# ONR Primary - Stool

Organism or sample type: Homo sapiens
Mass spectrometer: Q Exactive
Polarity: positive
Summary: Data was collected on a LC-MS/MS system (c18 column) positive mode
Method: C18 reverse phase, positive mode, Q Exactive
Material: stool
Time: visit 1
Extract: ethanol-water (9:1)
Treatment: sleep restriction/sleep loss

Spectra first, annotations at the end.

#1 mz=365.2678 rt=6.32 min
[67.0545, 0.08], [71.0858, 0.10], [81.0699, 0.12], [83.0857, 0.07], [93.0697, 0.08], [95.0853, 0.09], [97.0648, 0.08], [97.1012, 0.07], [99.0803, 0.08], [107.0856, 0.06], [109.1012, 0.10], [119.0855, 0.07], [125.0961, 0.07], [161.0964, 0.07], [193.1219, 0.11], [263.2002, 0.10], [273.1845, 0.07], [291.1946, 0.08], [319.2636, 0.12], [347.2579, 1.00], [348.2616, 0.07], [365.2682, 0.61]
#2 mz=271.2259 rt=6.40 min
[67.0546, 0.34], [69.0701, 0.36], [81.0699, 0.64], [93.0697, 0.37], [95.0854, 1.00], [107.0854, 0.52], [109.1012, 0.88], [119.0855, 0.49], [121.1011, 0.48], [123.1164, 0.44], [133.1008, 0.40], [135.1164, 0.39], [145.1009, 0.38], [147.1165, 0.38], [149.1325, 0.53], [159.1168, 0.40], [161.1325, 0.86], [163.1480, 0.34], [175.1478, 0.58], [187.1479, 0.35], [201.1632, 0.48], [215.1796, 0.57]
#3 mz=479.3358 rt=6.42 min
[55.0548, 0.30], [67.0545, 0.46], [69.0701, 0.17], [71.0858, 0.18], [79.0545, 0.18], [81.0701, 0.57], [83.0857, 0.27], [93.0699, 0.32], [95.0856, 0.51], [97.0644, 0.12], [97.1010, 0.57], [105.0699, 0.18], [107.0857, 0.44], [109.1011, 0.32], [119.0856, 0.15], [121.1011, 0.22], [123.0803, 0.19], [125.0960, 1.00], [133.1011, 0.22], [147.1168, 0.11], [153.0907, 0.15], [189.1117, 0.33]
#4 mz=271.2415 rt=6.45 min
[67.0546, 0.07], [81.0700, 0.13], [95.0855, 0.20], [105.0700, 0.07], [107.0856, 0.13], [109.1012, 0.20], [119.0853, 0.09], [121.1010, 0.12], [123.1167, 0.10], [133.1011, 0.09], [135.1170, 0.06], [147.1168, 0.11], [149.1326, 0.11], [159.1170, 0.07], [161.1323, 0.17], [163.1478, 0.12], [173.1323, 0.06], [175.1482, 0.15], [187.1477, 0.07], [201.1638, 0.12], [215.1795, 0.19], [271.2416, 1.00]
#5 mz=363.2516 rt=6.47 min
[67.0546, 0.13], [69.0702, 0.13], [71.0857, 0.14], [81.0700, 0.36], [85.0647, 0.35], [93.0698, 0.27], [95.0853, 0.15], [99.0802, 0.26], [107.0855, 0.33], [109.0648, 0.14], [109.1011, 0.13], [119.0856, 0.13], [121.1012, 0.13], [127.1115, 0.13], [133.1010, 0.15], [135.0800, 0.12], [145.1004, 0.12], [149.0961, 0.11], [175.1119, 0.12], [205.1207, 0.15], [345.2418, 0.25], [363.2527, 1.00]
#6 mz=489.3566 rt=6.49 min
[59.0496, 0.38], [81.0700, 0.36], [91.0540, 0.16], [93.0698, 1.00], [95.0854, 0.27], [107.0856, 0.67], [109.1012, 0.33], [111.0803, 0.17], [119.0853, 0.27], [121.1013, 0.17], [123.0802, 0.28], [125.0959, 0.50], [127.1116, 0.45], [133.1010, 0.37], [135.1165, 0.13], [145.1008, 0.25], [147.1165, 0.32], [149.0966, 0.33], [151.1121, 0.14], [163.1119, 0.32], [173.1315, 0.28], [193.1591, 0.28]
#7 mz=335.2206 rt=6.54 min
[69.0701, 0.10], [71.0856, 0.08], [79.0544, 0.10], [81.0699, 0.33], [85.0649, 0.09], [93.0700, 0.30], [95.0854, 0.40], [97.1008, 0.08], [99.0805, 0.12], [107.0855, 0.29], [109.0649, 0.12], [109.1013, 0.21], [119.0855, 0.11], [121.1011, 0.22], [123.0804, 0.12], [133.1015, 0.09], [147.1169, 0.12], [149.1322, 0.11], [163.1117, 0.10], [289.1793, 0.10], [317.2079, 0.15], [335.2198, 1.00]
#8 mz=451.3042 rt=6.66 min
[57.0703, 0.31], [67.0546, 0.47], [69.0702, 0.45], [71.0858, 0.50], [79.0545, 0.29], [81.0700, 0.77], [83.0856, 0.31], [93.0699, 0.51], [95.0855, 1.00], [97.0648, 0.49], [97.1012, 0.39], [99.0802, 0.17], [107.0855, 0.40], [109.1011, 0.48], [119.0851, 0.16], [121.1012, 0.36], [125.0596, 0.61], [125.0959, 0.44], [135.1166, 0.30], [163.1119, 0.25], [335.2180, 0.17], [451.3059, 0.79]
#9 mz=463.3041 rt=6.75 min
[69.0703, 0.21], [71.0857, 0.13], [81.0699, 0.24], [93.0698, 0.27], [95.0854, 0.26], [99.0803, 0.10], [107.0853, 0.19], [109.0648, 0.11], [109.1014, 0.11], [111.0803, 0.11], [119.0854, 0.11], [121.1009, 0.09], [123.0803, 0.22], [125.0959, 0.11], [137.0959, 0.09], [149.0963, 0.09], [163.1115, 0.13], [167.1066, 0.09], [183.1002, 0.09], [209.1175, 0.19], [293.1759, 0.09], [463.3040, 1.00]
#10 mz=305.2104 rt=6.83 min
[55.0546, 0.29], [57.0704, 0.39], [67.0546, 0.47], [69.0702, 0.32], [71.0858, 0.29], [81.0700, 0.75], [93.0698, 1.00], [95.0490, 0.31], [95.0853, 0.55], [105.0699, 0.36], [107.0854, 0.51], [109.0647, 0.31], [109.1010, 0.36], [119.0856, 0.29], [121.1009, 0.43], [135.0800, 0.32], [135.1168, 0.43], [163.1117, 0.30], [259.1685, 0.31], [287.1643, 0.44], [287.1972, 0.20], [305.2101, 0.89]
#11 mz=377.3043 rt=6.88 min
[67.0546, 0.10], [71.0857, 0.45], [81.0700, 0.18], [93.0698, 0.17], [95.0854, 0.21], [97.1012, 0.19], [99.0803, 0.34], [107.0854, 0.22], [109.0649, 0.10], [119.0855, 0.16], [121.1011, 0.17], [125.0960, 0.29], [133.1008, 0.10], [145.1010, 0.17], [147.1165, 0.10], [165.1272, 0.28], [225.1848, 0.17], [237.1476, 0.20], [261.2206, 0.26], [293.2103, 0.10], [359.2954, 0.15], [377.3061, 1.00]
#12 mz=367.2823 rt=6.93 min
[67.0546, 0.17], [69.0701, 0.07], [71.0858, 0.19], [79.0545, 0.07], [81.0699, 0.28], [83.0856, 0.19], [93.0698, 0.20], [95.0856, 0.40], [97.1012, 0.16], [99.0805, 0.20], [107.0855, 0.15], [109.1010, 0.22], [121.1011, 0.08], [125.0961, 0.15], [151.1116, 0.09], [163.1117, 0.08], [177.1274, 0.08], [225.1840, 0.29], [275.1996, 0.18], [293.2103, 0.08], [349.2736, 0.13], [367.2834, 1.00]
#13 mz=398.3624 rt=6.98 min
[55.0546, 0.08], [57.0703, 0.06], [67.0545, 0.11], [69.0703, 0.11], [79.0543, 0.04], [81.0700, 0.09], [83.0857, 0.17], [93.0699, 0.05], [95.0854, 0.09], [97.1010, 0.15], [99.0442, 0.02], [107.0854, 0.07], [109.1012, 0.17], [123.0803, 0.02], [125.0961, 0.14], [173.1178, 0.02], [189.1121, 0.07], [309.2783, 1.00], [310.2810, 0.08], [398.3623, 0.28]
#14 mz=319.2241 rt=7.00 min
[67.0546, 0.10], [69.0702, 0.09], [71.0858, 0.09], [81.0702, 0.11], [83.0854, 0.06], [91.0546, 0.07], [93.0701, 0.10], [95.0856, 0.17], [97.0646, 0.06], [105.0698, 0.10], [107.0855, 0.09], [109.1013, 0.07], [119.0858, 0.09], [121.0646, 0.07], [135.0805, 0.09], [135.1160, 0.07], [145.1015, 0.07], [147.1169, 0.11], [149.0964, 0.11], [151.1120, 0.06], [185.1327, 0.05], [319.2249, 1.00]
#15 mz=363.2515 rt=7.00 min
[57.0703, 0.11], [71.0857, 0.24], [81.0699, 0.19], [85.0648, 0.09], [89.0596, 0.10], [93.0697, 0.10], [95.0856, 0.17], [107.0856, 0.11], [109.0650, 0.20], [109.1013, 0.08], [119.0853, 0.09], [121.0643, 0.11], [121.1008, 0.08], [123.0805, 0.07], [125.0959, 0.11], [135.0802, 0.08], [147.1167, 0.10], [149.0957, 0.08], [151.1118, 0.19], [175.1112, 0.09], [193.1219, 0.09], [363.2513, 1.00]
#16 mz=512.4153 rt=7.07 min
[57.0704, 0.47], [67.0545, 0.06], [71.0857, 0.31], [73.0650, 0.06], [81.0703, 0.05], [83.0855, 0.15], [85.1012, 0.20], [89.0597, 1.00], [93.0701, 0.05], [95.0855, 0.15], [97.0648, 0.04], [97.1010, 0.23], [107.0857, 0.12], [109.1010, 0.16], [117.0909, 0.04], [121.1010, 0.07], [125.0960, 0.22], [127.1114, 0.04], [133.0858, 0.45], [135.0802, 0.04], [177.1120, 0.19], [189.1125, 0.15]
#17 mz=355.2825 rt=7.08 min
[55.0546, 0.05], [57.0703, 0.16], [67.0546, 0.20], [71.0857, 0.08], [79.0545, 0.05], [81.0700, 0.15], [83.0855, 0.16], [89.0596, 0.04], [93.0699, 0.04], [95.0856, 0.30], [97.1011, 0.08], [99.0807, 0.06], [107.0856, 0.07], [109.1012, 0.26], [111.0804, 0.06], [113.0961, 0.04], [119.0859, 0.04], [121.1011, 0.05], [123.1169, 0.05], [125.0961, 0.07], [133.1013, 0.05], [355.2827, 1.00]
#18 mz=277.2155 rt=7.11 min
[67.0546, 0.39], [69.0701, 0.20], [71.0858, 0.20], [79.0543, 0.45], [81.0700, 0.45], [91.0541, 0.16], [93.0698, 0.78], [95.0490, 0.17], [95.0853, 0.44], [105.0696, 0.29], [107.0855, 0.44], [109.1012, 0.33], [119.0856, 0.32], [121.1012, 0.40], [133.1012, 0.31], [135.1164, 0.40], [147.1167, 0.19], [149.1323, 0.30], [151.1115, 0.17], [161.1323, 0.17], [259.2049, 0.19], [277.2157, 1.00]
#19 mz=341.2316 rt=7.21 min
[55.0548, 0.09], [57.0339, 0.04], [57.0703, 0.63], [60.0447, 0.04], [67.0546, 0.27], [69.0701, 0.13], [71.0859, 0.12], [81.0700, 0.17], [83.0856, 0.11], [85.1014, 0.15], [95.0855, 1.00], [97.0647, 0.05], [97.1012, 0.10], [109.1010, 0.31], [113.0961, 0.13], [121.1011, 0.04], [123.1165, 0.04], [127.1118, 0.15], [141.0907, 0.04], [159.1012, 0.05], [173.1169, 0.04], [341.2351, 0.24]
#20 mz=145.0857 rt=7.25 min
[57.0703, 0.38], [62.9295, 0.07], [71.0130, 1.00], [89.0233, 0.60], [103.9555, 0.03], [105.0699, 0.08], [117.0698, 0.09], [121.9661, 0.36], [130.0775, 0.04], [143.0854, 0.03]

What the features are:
1 (365.2678): The ion is C22H37O4+.
Peak assignments: 67.0545 = C5H7+; 71.0858 = C5H11+; 81.0699 = C6H9+; 83.0857 = C6H11+; 93.0697 = C7H9+; 95.0853 = C7H11+; 97.0648 = C6H9O+; 97.1012 = C7H13+; 99.0803 = C6H11O+; 107.0856 = C8H11+; 109.1012 = C8H13+; 119.0855 = C9H11+; 161.0964 = C11H13O+; 193.1219 = C12H17O2+ loss of C10H20O2; 263.2002 = C17H27O2+ loss of C5H10O2; 291.1946 = C18H27O3+ loss of C4H10O; 319.2636 = C21H35O2+ loss of CH2O2; 347.2579 = C22H35O3+ loss of H2O; 365.2682 = precursor
2 (271.2259): The ion is C16H31O3+.
Peak assignments: 67.0546 = C5H7+; 69.0701 = C5H9+; 81.0699 = C6H9+ loss of C10H22O3; 93.0697 = C7H9+ loss of C9H22O3; 95.0854 = C7H11+ loss of C9H20O3; 107.0854 = C8H11+ loss of C8H20O3; 109.1012 = C8H13+ loss of C8H18O3; 119.0855 = C9H11+ loss of C7H20O3; 123.1164 = C9H15+ loss of C7H16O3; 133.1008 = C10H13+ loss of C6H18O3; 135.1164 = C10H15+ loss of C6H16O3; 145.1009 = C11H13+ loss of C5H18O3; 147.1165 = C11H15+ loss of C5H16O3; 149.1325 = C11H17+ loss of C5H14O3; 175.1478 = C13H19+ loss of C3H12O3; 187.1479 = C14H19+ loss of C2H12O3; 201.1632 = C15H21+ loss of CH10O3
3 (479.3358): The ion is C28H47O6+.
Peak assignments: 55.0548 = C4H7+; 67.0545 = C5H7+; 69.0701 = C5H9+; 71.0858 = C5H11+; 79.0545 = C6H7+; 81.0701 = C6H9+; 83.0857 = C6H11+; 93.0699 = C7H9+; 95.0856 = C7H11+; 97.0644 = C6H9O+; 97.1010 = C7H13+; 105.0699 = C8H9+; 107.0857 = C8H11+; 109.1011 = C8H13+; 119.0856 = C9H11+; 133.1011 = C10H13+; 147.1168 = C11H15+; 153.0907 = C9H13O2+; 189.1117 = C9H17O4+
4 (271.2415): The ion is C20H31+.
Peak assignments: 67.0546 = C5H7+; 81.0700 = C6H9+ loss of C14H22; 95.0855 = C7H11+ loss of C13H20; 105.0700 = C8H9+ loss of C12H22; 107.0856 = C8H11+ loss of C12H20; 109.1012 = C8H13+ loss of C12H18; 119.0853 = C9H11+ loss of C11H20; 123.1167 = C9H15+ loss of C11H16; 133.1011 = C10H13+ loss of C10H18; 135.1170 = C10H15+ loss of C10H16; 147.1168 = C11H15+ loss of C9H16; 149.1326 = C11H17+ loss of C9H14; 159.1170 = C12H15+ loss of C8H16; 161.1323 = C12H17+ loss of C8H14; 163.1478 = C12H19+ loss of C8H12; 173.1323 = C13H17+ loss of C7H14; 175.1482 = C13H19+ loss of C7H12; 187.1477 = C14H19+ loss of C6H12; 201.1638 = C15H21+ loss of C5H10; 215.1795 = C16H23+ loss of C4H8; 271.2416 = precursor
5 (363.2516): The ion is C22H35O4+. Class: Prenol lipids.
Peak assignments: 67.0546 = C5H7+; 69.0702 = C5H9+; 71.0857 = C5H11+; 81.0700 = C6H9+; 85.0647 = C5H9O+; 93.0698 = C7H9+; 95.0853 = C7H11+; 99.0802 = C6H11O+; 107.0855 = C8H11+; 109.0648 = C7H9O+; 109.1011 = C8H13+; 119.0856 = C9H11+; 127.1115 = C8H15O+; 133.1010 = C10H13+; 145.1004 = C11H13+; 149.0961 = C10H13O+; 175.1119 = C12H15O+ loss of C10H20O3; 345.2418 = C22H33O3+ loss of H2O; 363.2527 = precursor
6 (489.3566): The ion is C30H49O5+. Class: Prenol lipids.
Peak assignments: 59.0496 = C3H7O+; 81.0700 = C6H9+; 91.0540 = C7H7+; 93.0698 = C7H9+; 95.0854 = C7H11+; 107.0856 = C8H11+; 109.1012 = C8H13+; 111.0803 = C7H11O+; 119.0853 = C9H11+; 127.1116 = C8H15O+; 133.1010 = C10H13+; 135.1165 = C10H15+; 145.1008 = C11H13+; 147.1165 = C11H15+; 149.0966 = C10H13O+; 151.1121 = C10H15O+; 163.1119 = C11H15O+; 173.1315 = C13H17+; 193.1591 = C13H21O+
7 (335.2206): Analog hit: FA 18:4 | [M+H]+ | delta +58.0055 | +C2H2O2. Formula C20H30O4, [M+H]+. The formula is firmer than the structure.
Peak assignments: 69.0701 = C5H9+; 71.0856 = C5H11+; 79.0544 = C6H7+; 81.0699 = C6H9+; 85.0649 = C5H9O+; 93.0700 = C7H9+; 95.0854 = C7H11+; 107.0855 = C8H11+; 109.0649 = C7H9O+; 109.1013 = C8H13+; 119.0855 = C9H11+; 133.1015 = C10H13+; 147.1169 = C11H15+ loss of C9H16O4; 149.1322 = C11H17+ loss of C9H14O4; 163.1117 = C11H15O+ loss of C9H16O3; 335.2198 = precursor
8 (451.3042): Best ion formula, uncertain: C26H43O6+.
Peak assignments: 57.0703 = C4H9+; 67.0546 = C5H7+; 69.0702 = C5H9+; 71.0858 = C5H11+; 79.0545 = C6H7+; 81.0700 = C6H9+; 83.0856 = C6H11+; 93.0699 = C7H9+; 95.0855 = C7H11+; 97.0648 = C6H9O+; 97.1012 = C7H13+; 99.0802 = C6H11O+; 107.0855 = C8H11+; 109.1011 = C8H13+; 119.0851 = C9H11+; 125.0596 = C7H9O2+; 135.1166 = C10H15+; 163.1119 = C11H15O+; 451.3059 = precursor
9 (463.3041): Best ion formula, uncertain: C27H43O6+.
Peak assignments: 69.0703 = C5H9+; 71.0857 = C5H11+; 81.0699 = C6H9+; 93.0698 = C7H9+; 95.0854 = C7H11+; 99.0803 = C6H11O+; 107.0853 = C8H11+; 109.0648 = C7H9O+; 109.1014 = C8H13+; 111.0803 = C7H11O+; 119.0854 = C9H11+; 137.0959 = C9H13O+; 149.0963 = C10H13O+; 163.1115 = C11H15O+; 167.1066 = C10H15O2+; 209.1175 = C12H17O3+; 463.3040 = precursor
10 (305.2104): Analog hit: FA 18:4 | [M+H]+ | delta +27.9949 | +CO. That gives C19H28O3 ([M+H]+). The formula is firmer than the structure.
Peak assignments: 55.0546 = C4H7+; 57.0704 = C4H9+; 67.0546 = C5H7+; 69.0702 = C5H9+; 71.0858 = C5H11+; 81.0700 = C6H9+; 93.0698 = C7H9+; 95.0490 = C6H7O+; 95.0853 = C7H11+; 105.0699 = C8H9+; 107.0854 = C8H11+ loss of C11H18O3; 109.0647 = C7H9O+ loss of C12H20O2; 109.1010 = C8H13+ loss of C11H16O3; 119.0856 = C9H11+ loss of C10H18O3; 135.1168 = C10H15+ loss of C9H14O3; 163.1117 = C11H15O+ loss of C8H14O2; 305.2101 = precursor
11 (377.3043): The ion is C24H41O3+.
Peak assignments: 67.0546 = C5H7+; 71.0857 = C5H11+; 81.0700 = C6H9+; 93.0698 = C7H9+; 95.0854 = C7H11+; 97.1012 = C7H13+; 99.0803 = C6H11O+; 107.0854 = C8H11+; 109.0649 = C7H9O+; 119.0855 = C9H11+; 133.1008 = C10H13+; 145.1010 = C11H13+; 147.1165 = C11H15+; 165.1272 = C11H17O+; 225.1848 = C14H25O2+ loss of C10H16O; 237.1476 = C14H21O3+ loss of C10H20; 261.2206 = C18H29O+ loss of C6H12O2; 293.2103 = C18H29O3+ loss of C6H12; 359.2954 = C24H39O2+ loss of H2O; 377.3061 = precursor
12 (367.2823): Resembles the [M+H-H2O]+ spectrum of FA 18:2;O (m/z 279.2319); the precursor differs by +C4H8O2. Ion formula C22H39O4+. Treat the relationship as a lead only.
Peak assignments: 67.0546 = C5H7+; 69.0701 = C5H9+; 71.0858 = C5H11+; 79.0545 = C6H7+; 81.0699 = C6H9+; 83.0856 = C6H11+; 93.0698 = C7H9+; 95.0856 = C7H11+; 97.1012 = C7H13+; 99.0805 = C6H11O+; 107.0855 = C8H11+; 109.1010 = C8H13+; 163.1117 = C11H15O+; 177.1274 = C12H17O+ loss of C10H22O3; 225.1840 = C14H25O2+ loss of C8H14O2; 349.2736 = C22H37O3+ loss of H2O; 367.2834 = precursor
13 (398.3624): The ion is C24H48NO3+. Class: Fatty Acyls.
Peak assignments: 55.0546 = C4H7+; 57.0703 = C4H9+; 67.0545 = C5H7+; 69.0703 = C5H9+; 79.0543 = C6H7+; 81.0700 = C6H9+; 83.0857 = C6H11+; 93.0699 = C7H9+; 95.0854 = C7H11+; 97.1010 = C7H13+; 107.0854 = C8H11+; 109.1012 = C8H13+; 309.2783 = C20H37O2+ loss of C4H11NO; 398.3623 = precursor
Ranked candidates for C24H48NO3 [M]+: CCCCCCCCC=CCCCCCCCC(=O)OCC[N+](C)(C)CCO 0.46; other 0.54
14 (319.2241): The ion is C18H32NaO3+. This ion alone may not settle the call.
Peak assignments: 67.0546 = C5H7+; 69.0702 = C5H9+; 71.0858 = C5H11+; 81.0702 = C6H9+; 83.0854 = C6H11+; 91.0546 = C7H7+; 93.0701 = C7H9+; 95.0856 = C7H11+; 97.0646 = C6H9O+; 105.0698 = C8H9+; 107.0855 = C8H11+; 109.1013 = C8H13+; 119.0858 = C9H11+; 121.0646 = C8H9O+ loss of C10H23NaO2; 135.1160 = C10H15+ loss of C8H17NaO3; 145.1015 = C11H13+ loss of C7H19NaO3; 147.1169 = C11H15+ loss of C7H17NaO3; 149.0964 = C10H13O+ loss of C8H19NaO2; 151.1120 = C10H15O+ loss of C8H17NaO2; 319.2249 = precursor
15 (363.2515): Best ion formula, uncertain: C22H35O4+.
Peak assignments: 57.0703 = C4H9+; 71.0857 = C5H11+; 81.0699 = C6H9+; 85.0648 = C5H9O+; 93.0697 = C7H9+; 95.0856 = C7H11+; 107.0856 = C8H11+; 109.0650 = C7H9O+; 109.1013 = C8H13+; 119.0853 = C9H11+; 121.0643 = C8H9O+; 147.1167 = C11H15+; 149.0957 = C10H13O+; 151.1118 = C10H15O+; 175.1112 = C12H15O+ loss of C10H20O3; 193.1219 = C12H17O2+ loss of C10H18O2; 363.2513 = precursor
16 (512.4153): C26H58NO8+; most likely C26H54O8 as [M+NH4]+. No structure assigned. Class: Organooxygen compounds.
Peak assignments: 57.0704 = C4H9+; 67.0545 = C5H7+; 71.0857 = C5H11+; 73.0650 = C4H9O+; 81.0703 = C6H9+; 83.0855 = C6H11+; 85.1012 = C6H13+; 89.0597 = C4H9O2+; 93.0701 = C7H9+; 95.0855 = C7H11+; 97.1010 = C7H13+; 107.0857 = C8H11+; 109.1010 = C8H13+; 127.1114 = C8H15O+; 133.0858 = C6H13O3+; 177.1120 = C8H17O4+; 189.1125 = C9H17O4+
Ranked candidates for C26H54O8 [M+NH4]+: Dodecylheptaglycol, CCCCCCCCCCCCOCCOCCOCCOCCOCCOCCOCCO 0.53; other 0.47
17 (355.2825): C21H39O4+; most likely C21H38O4 as [M+H]+. No structure assigned.
Peak assignments: 55.0546 = C4H7+; 57.0703 = C4H9+; 67.0546 = C5H7+; 71.0857 = C5H11+; 79.0545 = C6H7+; 81.0700 = C6H9+; 83.0855 = C6H11+; 93.0699 = C7H9+; 95.0856 = C7H11+; 97.1011 = C7H13+; 99.0807 = C6H11O+; 107.0856 = C8H11+; 109.1012 = C8H13+; 111.0804 = C7H11O+; 113.0961 = C7H13O+; 119.0859 = C9H11+; 123.1169 = C9H15+; 133.1013 = C10H13+; 355.2827 = precursor
18 (277.2155): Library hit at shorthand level: FA 18:3;O | C18H30O3 | [M+H-H2O]+.
Peak assignments: 67.0546 = C5H7+; 69.0701 = C5H9+; 71.0858 = C5H11+; 79.0543 = C6H7+ loss of C12H22O2; 81.0700 = C6H9+ loss of C12H20O2; 91.0541 = C7H7+ loss of C11H22O2; 93.0698 = C7H9+ loss of C11H20O2; 95.0490 = C6H7O+ loss of C12H22O; 95.0853 = C7H11+ loss of C11H18O2; 105.0696 = C8H9+ loss of C10H20O2; 107.0855 = C8H11+ loss of C10H18O2; 109.1012 = C8H13+ loss of C10H16O2; 119.0856 = C9H11+ loss of C9H18O2; 133.1012 = C10H13+ loss of C8H16O2; 135.1164 = C10H15+ loss of C8H14O2; 147.1167 = C11H15+ loss of C7H14O2; 149.1323 = C11H17+ loss of C7H12O2; 151.1115 = C10H15O+ loss of C8H14O; 161.1323 = C12H17+ loss of C6H12O2; 277.2157 = precursor
19 (341.2316): Best ion formula, uncertain: C19H33O5+.
Peak assignments: 55.0548 = C4H7+; 57.0339 = C3H5O+; 57.0703 = C4H9+; 67.0546 = C5H7+; 69.0701 = C5H9+; 71.0859 = C5H11+; 81.0700 = C6H9+; 83.0856 = C6H11+; 85.1014 = C6H13+; 95.0855 = C7H11+; 97.0647 = C6H9O+; 97.1012 = C7H13+; 109.1010 = C8H13+; 113.0961 = C7H13O+; 123.1165 = C9H15+; 127.1118 = C8H15O+; 159.1012 = C8H15O3+ loss of C11H18O2; 341.2351 = precursor
20 (145.0857): C7H13O3+; most likely C7H12O3 as [M+H]+. No structure assigned.
Peak assignments: 57.0703 = C4H9+ loss of C3H4O3; 71.0130 = C3H3O2+ loss of C4H10O; 89.0233 = C3H5O3+ loss of C4H8
Ranked candidates for C7H12O3 [M+H]+: butyl 3-oxopropanoate, CCCCOC(=O)CC=O 0.45; other 0.55
